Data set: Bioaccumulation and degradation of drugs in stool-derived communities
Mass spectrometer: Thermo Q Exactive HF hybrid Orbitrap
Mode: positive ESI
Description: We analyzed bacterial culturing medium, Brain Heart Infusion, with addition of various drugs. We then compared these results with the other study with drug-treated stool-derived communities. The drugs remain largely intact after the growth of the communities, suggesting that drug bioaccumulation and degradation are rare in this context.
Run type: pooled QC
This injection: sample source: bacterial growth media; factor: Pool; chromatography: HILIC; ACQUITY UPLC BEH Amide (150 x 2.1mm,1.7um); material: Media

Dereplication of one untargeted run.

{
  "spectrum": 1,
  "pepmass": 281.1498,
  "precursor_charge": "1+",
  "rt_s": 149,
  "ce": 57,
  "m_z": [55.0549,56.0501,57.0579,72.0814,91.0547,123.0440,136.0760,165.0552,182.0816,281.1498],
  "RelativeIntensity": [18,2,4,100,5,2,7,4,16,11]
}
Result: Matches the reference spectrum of Val-Tyr. Formula C14H20N2O4, ion [M+H]+, structure CC(C)C(N)C(=O)NC(Cc1ccc(O)cc1)C(=O)O. Class: Organic acids and derivatives / Carboxylic acids and derivatives.
Fragment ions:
- 281.1498 C14H21N2O4+ (precursor)
- 182.0816 C9H12NO3+ from *NC(Cc1ccc(O)cc1)C(=O)O
- 165.0552 C9H9O3+ from *C(Cc1ccc(O)cc1)C(=O)O
- 136.0760 C8H10NO+ tyrosine immonium
- 123.0440 C7H7O2+
- 91.0547 C7H7+ benzyl/tropylium
- 72.0814 C4H10N+ valine immonium
- 56.0501 C3H6N+
- 55.0549 C4H7+

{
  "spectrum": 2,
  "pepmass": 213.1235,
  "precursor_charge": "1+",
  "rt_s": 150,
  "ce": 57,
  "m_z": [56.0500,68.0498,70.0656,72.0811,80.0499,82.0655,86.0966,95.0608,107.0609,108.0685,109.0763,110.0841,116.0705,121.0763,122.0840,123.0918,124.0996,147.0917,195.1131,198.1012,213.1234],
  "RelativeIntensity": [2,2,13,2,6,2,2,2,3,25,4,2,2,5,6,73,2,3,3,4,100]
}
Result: The ion is C10H17N2O3+. (p = 0.99).
Fragment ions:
- 213.1234 C10H17N2O3+ (precursor)
- 147.0917 C9H11N2+ (loss of CH6O3)
- 123.0918 C7H11N2+ (loss of C3H6O3)
- 121.0763 C7H9N2+ (loss of C3H8O3)
- 109.0763 C6H9N2+
- 108.0685 C6H8N2+•
- 107.0609 C6H7N2+
- 80.0499 C5H6N+
- 70.0656 C4H8N+

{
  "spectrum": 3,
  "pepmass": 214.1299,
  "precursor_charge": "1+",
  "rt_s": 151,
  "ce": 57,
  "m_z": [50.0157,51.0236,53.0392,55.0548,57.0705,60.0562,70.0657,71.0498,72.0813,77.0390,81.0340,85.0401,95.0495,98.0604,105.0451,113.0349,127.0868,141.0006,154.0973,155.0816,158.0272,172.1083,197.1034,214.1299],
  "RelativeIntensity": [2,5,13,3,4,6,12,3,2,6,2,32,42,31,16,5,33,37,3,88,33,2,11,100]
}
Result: Likely formula C8H15N5O2 ([M+H]+, ion C8H16N5O2+). (p = 1.00).
Fragment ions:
- 214.1299 C8H16N5O2+ (precursor)
- 197.1034 C8H13N4O2+ (loss of NH3)
- 155.0816 C7H11N2O2+ (loss of CH5N3)
- 127.0868 C6H11N2O+ (loss of C2H5N3O)
- 113.0349 C4H5N2O2+
- 105.0451 C6H5N2+
- 98.0604 C5H8NO+
- 85.0401 C3H5N2O+
- 70.0657 C4H8N+
- 57.0705 C4H9+
- 53.0392 C4H5+
- 51.0236 C4H3+
Candidates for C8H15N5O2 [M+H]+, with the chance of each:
- 2-[3-[(2S)-3,6-dioxopiperazin-2-yl]propyl]guanidine, NC(N)=NCCCC1NC(=O)CNC1=O: 0.48
- 2-[3-(4-methyl-2,5-dioxoimidazolidin-4-yl)propyl]guanidine, CC1(CCCN=C(N)N)NC(=O)NC1=O: 0.04
- none of these: 0.48
